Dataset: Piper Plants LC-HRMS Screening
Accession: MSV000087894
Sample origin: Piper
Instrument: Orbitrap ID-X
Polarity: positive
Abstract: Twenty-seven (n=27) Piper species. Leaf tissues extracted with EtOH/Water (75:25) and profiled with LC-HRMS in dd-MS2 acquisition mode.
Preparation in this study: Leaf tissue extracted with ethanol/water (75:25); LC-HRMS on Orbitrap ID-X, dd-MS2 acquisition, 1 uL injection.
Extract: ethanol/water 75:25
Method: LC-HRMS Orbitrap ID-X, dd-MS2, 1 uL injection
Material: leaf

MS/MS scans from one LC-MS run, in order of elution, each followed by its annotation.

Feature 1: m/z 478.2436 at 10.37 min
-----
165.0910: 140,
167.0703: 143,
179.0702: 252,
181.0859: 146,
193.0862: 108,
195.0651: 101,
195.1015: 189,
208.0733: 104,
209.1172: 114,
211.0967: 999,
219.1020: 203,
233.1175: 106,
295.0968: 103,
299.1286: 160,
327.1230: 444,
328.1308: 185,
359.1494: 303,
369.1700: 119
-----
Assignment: Ion C25H36NO8+, likely [M+NH4]+ of C25H32O8; structure open. Estimated probability 0.99.
Fragment ions: 369.1700 = C22H25O5+; 359.1494 = C20H23O6+; 328.1308 = C19H20O5+•; 233.1175 = C14H17O3+; 219.1020 = C13H15O3+; 211.0967 = C11H15O4+; 209.1172 = C12H17O3+; 208.0733 = C11H12O4+•; 195.1015 = C11H15O3+; 195.0651 = C10H11O4+; 193.0862 = C11H13O3+; 181.0859 = C10H13O3+; 179.0702 = C10H11O3+; 167.0703 = C9H11O3+; 165.0910 = C10H13O2+

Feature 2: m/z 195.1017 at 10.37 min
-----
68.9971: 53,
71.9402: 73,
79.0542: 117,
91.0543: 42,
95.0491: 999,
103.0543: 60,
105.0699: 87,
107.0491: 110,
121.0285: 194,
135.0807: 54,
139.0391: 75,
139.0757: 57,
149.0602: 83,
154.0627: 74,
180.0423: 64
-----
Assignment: Ion C11H15O3+, likely [M+H]+ of C11H14O3; structure open. Estimated probability 0.99.
Possible structures for C11H14O3 [M+H]+ (probability): Ethyl 4-ethoxybenzoate, CCOC(=O)c1ccc(OCC)cc1: 0.26; Butyl paraben, CCCCOC(=O)c1ccc(O)cc1: 0.06; ethyl 3-ethoxybenzoate, CCOC(=O)c1cccc(OCC)c1: 0.03; Isobutyl 4-hydroxybenzoate, CC(C)COC(=O)c1ccc(O)cc1: 0.03; none of these: 0.62
Fragment ions: 149.0602 = C9H9O2+ (C2H6O lost); 139.0757 = C8H11O2+ (C3H4O lost); 139.0391 = C7H7O3+ (C4H8 lost); 135.0807 = C9H11O+ (C2H4O2 lost); 121.0285 = C7H5O2+ (C4H10O lost); 107.0491 = C7H7O+ (C4H8O2 lost); 105.0699 = C8H9+ (C3H6O3 lost); 103.0543 = C8H7+ (C3H8O3 lost); 95.0491 = C6H7O+; 91.0543 = C7H7+; 79.0542 = C6H7+; 68.9971 = C3HO2+

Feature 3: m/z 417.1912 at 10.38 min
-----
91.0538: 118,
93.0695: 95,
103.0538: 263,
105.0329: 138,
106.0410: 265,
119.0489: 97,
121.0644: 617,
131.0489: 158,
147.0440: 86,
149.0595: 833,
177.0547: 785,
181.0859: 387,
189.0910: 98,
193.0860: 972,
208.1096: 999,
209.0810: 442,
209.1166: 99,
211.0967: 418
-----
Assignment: Ion C23H29O7+, likely [M+H]+ of C23H28O7; structure open. Estimated probability 0.83.
Fragment ions: 211.0967 = C11H15O4+; 209.1166 = C12H17O3+; 209.0810 = C11H13O4+; 208.1096 = C12H16O3+•; 193.0860 = C11H13O3+; 189.0910 = C12H13O2+; 181.0859 = C10H13O3+; 177.0547 = C10H9O3+; 149.0595 = C9H9O2+; 147.0440 = C9H7O2+; 131.0489 = C9H7O+; 121.0644 = C8H9O+; 119.0489 = C8H7O+; 106.0410 = C7H6O+•; 105.0329 = C7H5O+; 103.0538 = C8H7+; 93.0695 = C7H9+; 91.0538 = C7H7+

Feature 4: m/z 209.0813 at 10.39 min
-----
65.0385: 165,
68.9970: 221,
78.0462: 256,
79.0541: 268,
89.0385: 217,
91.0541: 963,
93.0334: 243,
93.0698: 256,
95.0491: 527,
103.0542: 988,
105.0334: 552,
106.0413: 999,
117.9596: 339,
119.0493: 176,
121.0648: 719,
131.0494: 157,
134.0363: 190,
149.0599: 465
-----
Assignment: Composition C11H13O4+; not identified further. Estimated probability 1.00.
Fragment ions: 149.0599 = C9H9O2+ (C2H4O2 lost); 134.0363 = C8H6O2+•; 131.0494 = C9H7O+ (C2H6O3 lost); 121.0648 = C8H9O+ (C3H4O3 lost); 119.0493 = C8H7O+ (C3H6O3 lost); 106.0413 = C7H6O+•; 105.0334 = C7H5O+; 103.0542 = C8H7+; 95.0491 = C6H7O+; 93.0698 = C7H9+; 93.0334 = C6H5O+; 91.0541 = C7H7+; 89.0385 = C7H5+; 79.0541 = C6H7+; 78.0462 = C6H6+•; 68.9970 = C3HO2+; 65.0385 = C5H5+

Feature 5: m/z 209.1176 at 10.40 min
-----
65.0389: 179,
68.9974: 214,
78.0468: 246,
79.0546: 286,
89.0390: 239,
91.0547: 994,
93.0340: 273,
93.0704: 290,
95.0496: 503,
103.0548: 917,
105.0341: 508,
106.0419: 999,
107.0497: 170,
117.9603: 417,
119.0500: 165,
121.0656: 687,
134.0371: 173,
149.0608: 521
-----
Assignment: Composition C12H17O3+; not identified further. Estimated probability 1.00.
Fragment ions: 121.0656 = C8H9O+ (C4H8O2 lost); 119.0500 = C8H7O+ (C4H10O2 lost); 107.0497 = C7H7O+; 106.0419 = C7H6O+•; 105.0341 = C7H5O+; 103.0548 = C8H7+; 95.0496 = C6H7O+; 93.0704 = C7H9+; 93.0340 = C6H5O+; 91.0547 = C7H7+; 89.0390 = C7H5+; 79.0546 = C6H7+; 78.0468 = C6H6+•; 68.9974 = C3HO2+; 65.0389 = C5H5+

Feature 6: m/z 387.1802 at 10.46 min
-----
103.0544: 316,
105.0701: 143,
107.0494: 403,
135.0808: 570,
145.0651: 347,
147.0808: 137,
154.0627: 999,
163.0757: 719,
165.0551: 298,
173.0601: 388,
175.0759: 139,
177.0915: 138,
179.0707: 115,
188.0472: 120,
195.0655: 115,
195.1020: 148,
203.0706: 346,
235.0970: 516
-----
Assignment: Composition C22H27O6+; not identified further. Estimated probability 0.99.
Fragment ions: 235.0970 = C13H15O4+; 203.0706 = C12H11O3+; 195.1020 = C11H15O3+; 195.0655 = C10H11O4+; 188.0472 = C11H8O3+•; 179.0707 = C10H11O3+; 177.0915 = C11H13O2+; 175.0759 = C11H11O2+; 173.0601 = C11H9O2+; 165.0551 = C9H9O3+; 163.0757 = C10H11O2+; 154.0627 = C8H10O3+•; 147.0808 = C10H11O+; 145.0651 = C10H9O+; 135.0808 = C9H11O+; 107.0494 = C7H7O+; 105.0701 = C8H9+; 103.0544 = C8H7+

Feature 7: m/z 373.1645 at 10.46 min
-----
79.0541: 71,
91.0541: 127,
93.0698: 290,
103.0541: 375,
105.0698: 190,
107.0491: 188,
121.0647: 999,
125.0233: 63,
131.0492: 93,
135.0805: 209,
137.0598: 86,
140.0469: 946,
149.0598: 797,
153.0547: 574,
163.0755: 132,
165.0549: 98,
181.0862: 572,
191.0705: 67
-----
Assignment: Composition C21H25O6+; not identified further. Estimated probability 1.00.
Fragment ions: 191.0705 = C11H11O3+; 181.0862 = C10H13O3+; 165.0549 = C9H9O3+; 163.0755 = C10H11O2+; 153.0547 = C8H9O3+; 149.0598 = C9H9O2+; 140.0469 = C7H8O3+•; 137.0598 = C8H9O2+; 135.0805 = C9H11O+; 131.0492 = C9H7O+; 125.0233 = C6H5O3+; 121.0647 = C8H9O+; 107.0491 = C7H7O+; 105.0698 = C8H9+; 103.0541 = C8H7+; 93.0698 = C7H9+; 91.0541 = C7H7+; 79.0541 = C6H7+

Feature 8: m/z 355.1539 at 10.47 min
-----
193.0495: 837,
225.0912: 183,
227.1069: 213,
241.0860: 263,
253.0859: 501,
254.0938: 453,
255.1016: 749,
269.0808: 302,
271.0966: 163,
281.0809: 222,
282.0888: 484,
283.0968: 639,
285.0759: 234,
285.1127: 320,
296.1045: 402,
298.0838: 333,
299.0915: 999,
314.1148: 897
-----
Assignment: Composition C21H23O5+; not identified further. Estimated probability 0.95.
Fragment ions: 314.1148 = C18H18O5+•; 299.0915 = C17H15O5+ (C4H8 lost); 298.0838 = C17H14O5+•; 296.1045 = C18H16O4+•; 285.1127 = C17H17O4+ (C4H6O lost); 285.0759 = C16H13O5+ (C5H10 lost); 283.0968 = C17H15O4+ (C4H8O lost); 282.0888 = C17H14O4+•; 281.0809 = C17H13O4+ (C4H10O lost); 271.0966 = C16H15O4+ (C5H8O lost); 269.0808 = C16H13O4+ (C5H10O lost); 255.1016 = C16H15O3+; 254.0938 = C16H14O3+•; 253.0859 = C16H13O3+; 241.0860 = C15H13O3+; 227.1069 = C15H15O2+; 225.0912 = C15H13O2+; 193.0495 = C10H9O4+

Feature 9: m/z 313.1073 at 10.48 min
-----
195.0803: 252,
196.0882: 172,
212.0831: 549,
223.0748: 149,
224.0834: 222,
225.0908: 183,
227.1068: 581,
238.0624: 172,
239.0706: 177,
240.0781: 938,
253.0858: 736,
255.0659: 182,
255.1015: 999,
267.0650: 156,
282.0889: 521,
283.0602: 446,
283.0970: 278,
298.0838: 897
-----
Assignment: Composition C18H17O5+; not identified further. May be an in-source fragment. Estimated probability 0.99.
Fragment ions: 298.0838 = C17H14O5+•; 283.0970 = C17H15O4+ (CH2O lost); 283.0602 = C16H11O5+ (C2H6 lost); 282.0889 = C17H14O4+•; 267.0650 = C16H11O4+ (C2H6O lost); 255.1015 = C16H15O3+ (C2H2O2 lost); 255.0659 = C15H11O4+ (C3H6O lost); 253.0858 = C16H13O3+ (C2H4O2 lost); 240.0781 = C15H12O3+•; 239.0706 = C15H11O3+ (C3H6O2 lost); 238.0624 = C15H10O3+•; 227.1068 = C15H15O2+ (C3H2O3 lost); 225.0908 = C15H13O2+ (C3H4O3 lost); 224.0834 = C15H12O2+•; 223.0748 = C15H11O2+ (C3H6O3 lost); 212.0831 = C14H12O2+•; 196.0882 = C14H12O+•; 195.0803 = C14H11O+

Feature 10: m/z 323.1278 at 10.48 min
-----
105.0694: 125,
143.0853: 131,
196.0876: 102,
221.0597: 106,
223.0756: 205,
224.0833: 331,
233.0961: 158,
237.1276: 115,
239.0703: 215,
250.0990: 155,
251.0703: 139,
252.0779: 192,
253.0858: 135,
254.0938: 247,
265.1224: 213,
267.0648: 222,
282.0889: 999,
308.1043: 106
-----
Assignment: Composition C20H19O4+; not identified further. Estimated probability 0.99.
Fragment ions: 308.1043 = C19H16O4+•; 282.0889 = C17H14O4+•; 267.0648 = C16H11O4+ (C4H8 lost); 265.1224 = C18H17O2+ (C2H2O2 lost); 254.0938 = C16H14O3+•; 253.0858 = C16H13O3+ (C4H6O lost); 252.0779 = C16H12O3+•; 251.0703 = C16H11O3+ (C4H8O lost); 250.0990 = C17H14O2+•; 239.0703 = C15H11O3+ (C5H8O lost); 237.1276 = C17H17O+ (C3H2O3 lost); 233.0961 = C17H13O+ (C3H6O3 lost); 224.0833 = C15H12O2+•; 223.0756 = C15H11O2+; 221.0597 = C15H9O2+; 196.0876 = C14H12O+•; 143.0853 = C11H11+; 105.0694 = C8H9+

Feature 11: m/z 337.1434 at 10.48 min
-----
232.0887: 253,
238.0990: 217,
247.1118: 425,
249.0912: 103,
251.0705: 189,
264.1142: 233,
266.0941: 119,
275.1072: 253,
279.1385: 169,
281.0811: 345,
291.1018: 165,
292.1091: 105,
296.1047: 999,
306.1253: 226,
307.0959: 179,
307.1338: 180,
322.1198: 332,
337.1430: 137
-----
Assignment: Composition C21H21O4+; not identified further. Estimated probability 0.99.
Fragment ions: 337.1430 = precursor; 322.1198 = C20H18O4+•; 307.0959 = C19H15O4+ (C2H6 lost); 306.1253 = C20H18O3+•; 296.1047 = C18H16O4+•; 292.1091 = C19H16O3+•; 291.1018 = C19H15O3+ (C2H6O lost); 281.0811 = C17H13O4+ (C4H8 lost); 279.1385 = C19H19O2+ (C2H2O2 lost); 275.1072 = C19H15O2+ (C2H6O2 lost); 266.0941 = C17H14O3+•; 264.1142 = C18H16O2+•; 251.0705 = C16H11O3+ (C5H10O lost); 249.0912 = C17H13O2+ (C4H8O2 lost); 247.1118 = C18H15O+ (C3H6O3 lost); 238.0990 = C16H14O2+•; 232.0887 = C17H12O+•

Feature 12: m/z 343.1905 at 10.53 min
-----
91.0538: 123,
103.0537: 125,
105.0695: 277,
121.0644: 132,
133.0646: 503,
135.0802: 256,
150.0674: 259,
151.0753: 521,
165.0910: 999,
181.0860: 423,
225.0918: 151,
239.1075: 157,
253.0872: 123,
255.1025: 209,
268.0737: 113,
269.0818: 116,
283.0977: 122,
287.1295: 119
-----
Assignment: Composition C21H27O4+; not identified further. Estimated probability 0.99.
Fragment ions: 239.1075 = C16H15O2+; 225.0918 = C15H13O2+; 181.0860 = C10H13O3+; 165.0910 = C10H13O2+; 151.0753 = C9H11O2+; 150.0674 = C9H10O2+•; 135.0802 = C9H11O+; 133.0646 = C9H9O+; 121.0644 = C8H9O+; 105.0695 = C8H9+; 103.0537 = C8H7+; 91.0538 = C7H7+

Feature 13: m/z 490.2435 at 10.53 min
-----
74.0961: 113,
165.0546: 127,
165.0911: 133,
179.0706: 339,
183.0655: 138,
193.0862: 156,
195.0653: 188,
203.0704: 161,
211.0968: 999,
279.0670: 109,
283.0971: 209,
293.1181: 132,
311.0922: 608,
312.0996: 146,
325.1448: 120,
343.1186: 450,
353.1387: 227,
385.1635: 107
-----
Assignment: Ion C26H36NO8+, likely [M+NH4]+ of C26H32O8; structure open. Estimated probability 0.97.
Fragment ions: 385.1635 = C22H25O6+; 325.1448 = C23H19NO+•; 312.0996 = C18H16O5+•; 283.0971 = C17H15O4+; 211.0968 = C11H15O4+; 203.0704 = C12H11O3+; 195.0653 = C10H11O4+; 193.0862 = C11H13O3+; 183.0655 = C9H11O4+; 179.0706 = C10H11O3+; 165.0911 = C10H13O2+; 165.0546 = C9H9O3+

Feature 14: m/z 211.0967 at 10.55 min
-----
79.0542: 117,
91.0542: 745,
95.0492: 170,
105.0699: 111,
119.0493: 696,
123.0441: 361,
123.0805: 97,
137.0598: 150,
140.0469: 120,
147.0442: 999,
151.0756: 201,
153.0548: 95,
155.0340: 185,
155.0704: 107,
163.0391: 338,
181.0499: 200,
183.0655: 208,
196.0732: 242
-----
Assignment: Composition C11H15O4+; not identified further. Estimated probability 1.00. Possibly an in-source product of 13.
Fragment ions: 196.0732 = C10H12O4+•; 183.0655 = C9H11O4+ (C2H4 lost); 181.0499 = C9H9O4+ (C2H6 lost); 163.0391 = C9H7O3+ (C2H8O lost); 155.0704 = C8H11O3+ (C3H4O lost); 155.0340 = C7H7O4+ (C4H8 lost); 153.0548 = C8H9O3+ (C3H6O lost); 151.0756 = C9H11O2+ (C2H4O2 lost); 147.0442 = C9H7O2+ (C2H8O2 lost); 140.0469 = C7H8O3+•; 137.0598 = C8H9O2+ (C3H6O2 lost); 123.0805 = C8H11O+ (C3H4O3 lost); 123.0441 = C7H7O2+ (C4H8O2 lost); 119.0493 = C8H7O+ (C3H8O3 lost); 105.0699 = C8H9+; 95.0492 = C6H7O+; 91.0542 = C7H7+; 79.0542 = C6H7+

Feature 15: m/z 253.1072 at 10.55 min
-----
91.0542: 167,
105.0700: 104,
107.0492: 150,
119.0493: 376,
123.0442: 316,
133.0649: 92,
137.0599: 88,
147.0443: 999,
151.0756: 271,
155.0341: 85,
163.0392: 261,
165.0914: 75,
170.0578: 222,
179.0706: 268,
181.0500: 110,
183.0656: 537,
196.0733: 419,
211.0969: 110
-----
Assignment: Ion C13H17O5+, likely [M+H]+ of C13H16O5; structure open. Estimated probability 0.98.
Fragment ions: 211.0969 = C11H15O4+ (C2H2O lost); 196.0733 = C10H12O4+•; 183.0656 = C9H11O4+ (C4H6O lost); 181.0500 = C9H9O4+ (C4H8O lost); 179.0706 = C10H11O3+ (C3H6O2 lost); 170.0578 = C8H10O4+•; 165.0914 = C10H13O2+ (C3H4O3 lost); 163.0392 = C9H7O3+ (C4H10O2 lost); 155.0341 = C7H7O4+ (C6H10O lost); 151.0756 = C9H11O2+; 147.0443 = C9H7O2+; 137.0599 = C8H9O2+; 133.0649 = C9H9O+; 123.0442 = C7H7O2+; 119.0493 = C8H7O+; 107.0492 = C7H7O+; 105.0700 = C8H9+; 91.0542 = C7H7+

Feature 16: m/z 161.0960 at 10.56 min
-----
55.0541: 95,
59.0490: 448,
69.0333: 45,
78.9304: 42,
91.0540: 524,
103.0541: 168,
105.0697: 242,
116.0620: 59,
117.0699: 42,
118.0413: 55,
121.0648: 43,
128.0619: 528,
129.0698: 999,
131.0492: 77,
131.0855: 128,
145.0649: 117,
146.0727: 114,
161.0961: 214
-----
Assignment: Composition C11H13O+; not identified further. May be an in-source fragment. Estimated probability 1.00.
Fragment ions: 161.0961 = precursor; 146.0727 = C10H10O+•; 145.0649 = C10H9O+ (CH4 lost); 131.0855 = C10H11+ (CH2O lost); 131.0492 = C9H7O+ (C2H6 lost); 129.0698 = C10H9+ (CH4O lost); 128.0619 = C10H8+•; 121.0648 = C8H9O+ (C3H4 lost); 117.0699 = C9H9+ (C2H4O lost); 105.0697 = C8H9+ (C3H4O lost); 103.0541 = C8H7+ (C3H6O lost); 91.0540 = C7H7+ (C4H6O lost); 69.0333 = C4H5O+ (C7H8 lost); 59.0490 = C3H7O+; 55.0541 = C4H7+

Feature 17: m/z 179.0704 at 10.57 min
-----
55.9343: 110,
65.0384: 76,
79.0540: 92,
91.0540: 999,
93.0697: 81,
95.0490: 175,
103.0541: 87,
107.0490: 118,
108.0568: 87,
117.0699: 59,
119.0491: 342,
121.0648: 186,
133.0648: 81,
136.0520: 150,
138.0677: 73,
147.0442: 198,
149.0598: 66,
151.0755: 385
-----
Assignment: Composition C10H11O3+; not identified further. Estimated probability 1.00. Possibly an in-source product of 13.
Fragment ions: 151.0755 = C9H11O2+ (CO lost); 149.0598 = C9H9O2+ (CH2O lost); 147.0442 = C9H7O2+ (CH4O lost); 136.0520 = C8H8O2+•; 133.0648 = C9H9O+ (CH2O2 lost); 121.0648 = C8H9O+ (C2H2O2 lost); 119.0491 = C8H7O+ (C2H4O2 lost); 117.0699 = C9H9+ (CH2O3 lost); 107.0490 = C7H7O+ (C3H4O2 lost); 103.0541 = C8H7+ (C2H4O3 lost); 95.0490 = C6H7O+ (C4H4O2 lost); 93.0697 = C7H9+ (C3H2O3 lost); 91.0540 = C7H7+ (C3H4O3 lost); 79.0540 = C6H7+; 65.0384 = C5H5+

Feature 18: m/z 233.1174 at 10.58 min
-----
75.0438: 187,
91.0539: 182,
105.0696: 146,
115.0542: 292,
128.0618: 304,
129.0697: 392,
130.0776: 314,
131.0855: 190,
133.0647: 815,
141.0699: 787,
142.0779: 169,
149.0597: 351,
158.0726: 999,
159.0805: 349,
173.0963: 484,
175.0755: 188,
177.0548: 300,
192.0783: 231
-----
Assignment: Composition C14H17O3+; not identified further. Estimated probability 1.00.
Fragment ions: 192.0783 = C11H12O3+•; 177.0548 = C10H9O3+ (C4H8 lost); 175.0755 = C11H11O2+ (C3H6O lost); 173.0963 = C12H13O+ (C2H4O2 lost); 159.0805 = C11H11O+ (C3H6O2 lost); 158.0726 = C11H10O+•; 149.0597 = C9H9O2+ (C5H8O lost); 142.0779 = C11H10+•; 141.0699 = C11H9+ (C3H8O3 lost); 133.0647 = C9H9O+; 131.0855 = C10H11+; 130.0776 = C10H10+•; 129.0697 = C10H9+; 128.0618 = C10H8+•; 115.0542 = C9H7+; 105.0696 = C8H9+; 91.0539 = C7H7+; 75.0438 = C3H7O2+

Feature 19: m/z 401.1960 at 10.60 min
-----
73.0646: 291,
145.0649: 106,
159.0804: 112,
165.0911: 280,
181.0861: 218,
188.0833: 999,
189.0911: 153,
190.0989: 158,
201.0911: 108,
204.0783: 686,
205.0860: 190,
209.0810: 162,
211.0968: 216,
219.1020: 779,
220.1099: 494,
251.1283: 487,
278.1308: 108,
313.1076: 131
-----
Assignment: Tentative composition C23H29O6+. Estimated probability 0.82.
Fragment ions: 313.1076 = C18H17O5+ (C5H12O lost); 278.1308 = C19H18O2+•; 251.1283 = C14H19O4+; 220.1099 = C13H16O3+•; 219.1020 = C13H15O3+; 211.0968 = C11H15O4+; 209.0810 = C11H13O4+; 205.0860 = C12H13O3+; 204.0783 = C12H12O3+•; 201.0911 = C13H13O2+; 190.0989 = C12H14O2+•; 189.0911 = C12H13O2+; 188.0833 = C12H12O2+•; 181.0861 = C10H13O3+; 165.0911 = C10H13O2+; 159.0804 = C11H11O+; 145.0649 = C10H9O+; 73.0646 = C4H9O+

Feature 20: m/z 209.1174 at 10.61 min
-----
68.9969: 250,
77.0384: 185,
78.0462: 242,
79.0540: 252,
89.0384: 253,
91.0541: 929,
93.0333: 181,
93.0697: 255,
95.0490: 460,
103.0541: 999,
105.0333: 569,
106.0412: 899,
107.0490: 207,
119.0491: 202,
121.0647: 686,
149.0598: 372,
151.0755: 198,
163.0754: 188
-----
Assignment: Composition C12H17O3+; not identified further. Estimated probability 1.00.
Fragment ions: 163.0754 = C10H11O2+ (C2H6O lost); 151.0755 = C9H11O2+ (C3H6O lost); 149.0598 = C9H9O2+ (C3H8O lost); 121.0647 = C8H9O+ (C4H8O2 lost); 119.0491 = C8H7O+ (C4H10O2 lost); 107.0490 = C7H7O+; 106.0412 = C7H6O+•; 105.0333 = C7H5O+; 103.0541 = C8H7+; 95.0490 = C6H7O+; 93.0697 = C7H9+; 93.0333 = C6H5O+; 91.0541 = C7H7+; 89.0384 = C7H5+; 79.0540 = C6H7+; 78.0462 = C6H6+•; 77.0384 = C6H5+; 68.9969 = C3HO2+

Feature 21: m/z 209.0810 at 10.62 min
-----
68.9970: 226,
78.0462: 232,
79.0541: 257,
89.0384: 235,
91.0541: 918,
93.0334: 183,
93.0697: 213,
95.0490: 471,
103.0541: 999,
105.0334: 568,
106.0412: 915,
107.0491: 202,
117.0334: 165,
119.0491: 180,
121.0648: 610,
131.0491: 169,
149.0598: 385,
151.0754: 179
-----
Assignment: Composition C11H13O4+; not identified further. Estimated probability 1.00. May be an in-source fragment of 19.
Fragment ions: 151.0754 = C9H11O2+ (C2H2O2 lost); 149.0598 = C9H9O2+ (C2H4O2 lost); 131.0491 = C9H7O+ (C2H6O3 lost); 121.0648 = C8H9O+ (C3H4O3 lost); 119.0491 = C8H7O+ (C3H6O3 lost); 117.0334 = C8H5O+ (C3H8O3 lost); 107.0491 = C7H7O+; 106.0412 = C7H6O+•; 105.0334 = C7H5O+; 103.0541 = C8H7+; 95.0490 = C6H7O+; 93.0697 = C7H9+; 93.0334 = C6H5O+; 91.0541 = C7H7+; 89.0384 = C7H5+; 79.0541 = C6H7+; 78.0462 = C6H6+•; 68.9970 = C3HO2+

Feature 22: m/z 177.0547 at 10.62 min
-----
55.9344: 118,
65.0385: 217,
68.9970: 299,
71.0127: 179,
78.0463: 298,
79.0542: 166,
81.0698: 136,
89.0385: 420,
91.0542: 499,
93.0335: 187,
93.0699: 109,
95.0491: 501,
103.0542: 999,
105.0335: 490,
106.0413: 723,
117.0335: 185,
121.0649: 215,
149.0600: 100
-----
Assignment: Composition C10H9O3+; not identified further. Estimated probability 1.00. Possibly an in-source product of 18.
Fragment ions: 149.0600 = C9H9O2+ (CO lost); 121.0649 = C8H9O+ (C2O2 lost); 117.0335 = C8H5O+ (C2H4O2 lost); 106.0413 = C7H6O+•; 105.0335 = C7H5O+ (C3H4O2 lost); 103.0542 = C8H7+ (C2H2O3 lost); 95.0491 = C6H7O+ (C4H2O2 lost); 93.0699 = C7H9+ (C3O3 lost); 93.0335 = C6H5O+ (C4H4O2 lost); 91.0542 = C7H7+ (C3H2O3 lost); 89.0385 = C7H5+ (C3H4O3 lost); 79.0542 = C6H7+ (C4H2O3 lost); 78.0463 = C6H6+•; 71.0127 = C3H3O2+; 68.9970 = C3HO2+; 65.0385 = C5H5+

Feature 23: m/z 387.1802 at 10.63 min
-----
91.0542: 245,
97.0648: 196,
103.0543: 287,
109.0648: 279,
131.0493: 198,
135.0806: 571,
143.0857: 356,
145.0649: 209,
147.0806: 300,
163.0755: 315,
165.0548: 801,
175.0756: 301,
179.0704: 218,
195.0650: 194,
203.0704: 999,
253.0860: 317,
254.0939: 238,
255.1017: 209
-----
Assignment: Composition C22H27O6+; not identified further. Estimated probability 1.00.
Fragment ions: 255.1017 = C16H15O3+; 254.0939 = C16H14O3+•; 253.0860 = C16H13O3+; 203.0704 = C12H11O3+; 195.0650 = C10H11O4+; 179.0704 = C10H11O3+; 175.0756 = C11H11O2+; 165.0548 = C9H9O3+; 163.0755 = C10H11O2+; 147.0806 = C10H11O+; 145.0649 = C10H9O+; 143.0857 = C11H11+; 135.0806 = C9H11O+; 131.0493 = C9H7O+; 109.0648 = C7H9O+; 103.0543 = C8H7+; 97.0648 = C6H9O+; 91.0542 = C7H7+

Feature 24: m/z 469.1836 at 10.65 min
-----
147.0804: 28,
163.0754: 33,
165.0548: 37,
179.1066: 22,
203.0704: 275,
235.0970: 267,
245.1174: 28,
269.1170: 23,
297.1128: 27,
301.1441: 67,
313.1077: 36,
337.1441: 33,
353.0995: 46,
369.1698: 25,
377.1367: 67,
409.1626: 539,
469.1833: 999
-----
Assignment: Ion C24H30NaO8+, likely [M+Na]+ of C24H30O8; structure open. Estimated probability 0.99.
Possible structures for C24H30O8 [M+Na]+ (probability): C=CCC12C=C(OC)C(OC(C)=O)C(OC)(C(c3cc(OC)c4c(c3)OCO4)C1C)C2O: 0.16; none of these: 0.84
Fragment ions: 469.1833 = precursor; 409.1626 = C22H26NaO6+ (C2H4O2 lost); 377.1367 = C21H22NaO5+ (C3H8O3 lost); 369.1698 = C22H25O5+; 353.0995 = C18H18NaO6+; 337.1441 = C21H21O4+; 313.1077 = C18H17O5+; 301.1441 = C18H21O4+; 297.1128 = C18H17O4+; 269.1170 = C17H17O3+; 245.1174 = C15H17O3+; 235.0970 = C13H15O4+; 203.0704 = C12H11O3+; 179.1066 = C11H15O2+; 165.0548 = C9H9O3+; 163.0754 = C10H11O2+; 147.0804 = C10H11O+

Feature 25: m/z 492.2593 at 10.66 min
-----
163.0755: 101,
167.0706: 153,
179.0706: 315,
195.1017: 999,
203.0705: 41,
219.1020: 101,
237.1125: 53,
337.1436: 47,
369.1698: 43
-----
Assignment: Ion C26H38NO8+, likely [M+NH4]+ of C26H34O8; structure open. Estimated probability 0.99.
Fragment ions: 237.1125 = C13H17O4+; 219.1020 = C13H15O3+; 203.0705 = C12H11O3+; 195.1017 = C11H15O3+; 179.0706 = C10H11O3+; 167.0706 = C9H11O3+; 163.0755 = C10H11O2+

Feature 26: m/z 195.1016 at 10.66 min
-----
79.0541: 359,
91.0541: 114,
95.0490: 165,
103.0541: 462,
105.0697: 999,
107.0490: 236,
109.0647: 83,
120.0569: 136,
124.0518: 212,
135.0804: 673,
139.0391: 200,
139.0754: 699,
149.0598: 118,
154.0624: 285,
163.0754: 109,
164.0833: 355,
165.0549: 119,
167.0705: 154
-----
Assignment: Composition C11H15O3+; not identified further. May be an in-source fragment. Estimated probability 1.00.
Fragment ions: 167.0705 = C9H11O3+ (C2H4 lost); 165.0549 = C9H9O3+ (C2H6 lost); 164.0833 = C10H12O2+•; 163.0754 = C10H11O2+ (CH4O lost); 154.0624 = C8H10O3+•; 149.0598 = C9H9O2+ (C2H6O lost); 139.0754 = C8H11O2+ (C3H4O lost); 139.0391 = C7H7O3+ (C4H8 lost); 135.0804 = C9H11O+ (C2H4O2 lost); 124.0518 = C7H8O2+•; 120.0569 = C8H8O+•; 109.0647 = C7H9O+ (C4H6O2 lost); 107.0490 = C7H7O+ (C4H8O2 lost); 105.0697 = C8H9+ (C3H6O3 lost); 103.0541 = C8H7+ (C3H8O3 lost); 95.0490 = C6H7O+; 91.0541 = C7H7+; 79.0541 = C6H7+

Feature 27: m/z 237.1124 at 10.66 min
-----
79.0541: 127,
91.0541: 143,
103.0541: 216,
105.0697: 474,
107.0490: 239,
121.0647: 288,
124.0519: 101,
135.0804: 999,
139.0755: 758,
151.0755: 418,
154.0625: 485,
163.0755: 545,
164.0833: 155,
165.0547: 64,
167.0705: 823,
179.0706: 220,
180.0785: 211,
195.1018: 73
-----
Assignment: Ion C13H17O4+, likely [M+H]+ of C13H16O4; structure open. Estimated probability 0.97.
Fragment ions: 195.1018 = C11H15O3+ (C2H2O lost); 180.0785 = C10H12O3+•; 179.0706 = C10H11O3+ (C3H6O lost); 167.0705 = C9H11O3+ (C4H6O lost); 165.0547 = C9H9O3+ (C4H8O lost); 164.0833 = C10H12O2+•; 163.0755 = C10H11O2+ (C3H6O2 lost); 154.0625 = C8H10O3+•; 151.0755 = C9H11O2+ (C4H6O2 lost); 139.0755 = C8H11O2+ (C5H6O2 lost); 135.0804 = C9H11O+; 124.0519 = C7H8O2+•; 121.0647 = C8H9O+; 107.0490 = C7H7O+; 105.0697 = C8H9+; 103.0541 = C8H7+; 91.0541 = C7H7+; 79.0541 = C6H7+

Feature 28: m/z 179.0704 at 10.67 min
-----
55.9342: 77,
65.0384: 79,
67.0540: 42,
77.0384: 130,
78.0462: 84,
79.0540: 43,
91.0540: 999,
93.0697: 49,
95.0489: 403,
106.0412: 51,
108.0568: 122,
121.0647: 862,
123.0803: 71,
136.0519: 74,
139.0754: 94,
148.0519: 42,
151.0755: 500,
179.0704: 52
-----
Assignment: Composition C10H11O3+; not identified further. Estimated probability 1.00.
Fragment ions: 179.0704 = precursor; 151.0755 = C9H11O2+ (CO lost); 123.0803 = C8H11O+ (C2O2 lost); 121.0647 = C8H9O+ (C2H2O2 lost); 108.0568 = C7H8O+•; 95.0489 = C6H7O+ (C4H4O2 lost); 93.0697 = C7H9+ (C3H2O3 lost); 91.0540 = C7H7+ (C3H4O3 lost); 79.0540 = C6H7+; 77.0384 = C6H5+; 67.0540 = C5H7+; 65.0384 = C5H5+

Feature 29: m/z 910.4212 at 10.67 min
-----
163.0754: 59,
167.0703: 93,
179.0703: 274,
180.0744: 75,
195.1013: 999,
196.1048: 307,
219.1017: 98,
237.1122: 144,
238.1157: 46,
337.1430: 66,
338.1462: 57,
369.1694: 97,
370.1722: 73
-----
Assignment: Ion C48H64NO16+, likely [2M+NH4]+ of C24H30O8; structure open. Another ion of the same compound would help confirm this. Estimated probability 0.92.
Fragment ions: 369.1694 = C22H25O5+; 337.1430 = C21H21O4+; 237.1122 = C13H17O4+; 219.1017 = C13H15O3+; 195.1013 = C11H15O3+; 179.0703 = C10H11O3+; 167.0703 = C9H11O3+; 163.0754 = C10H11O2+
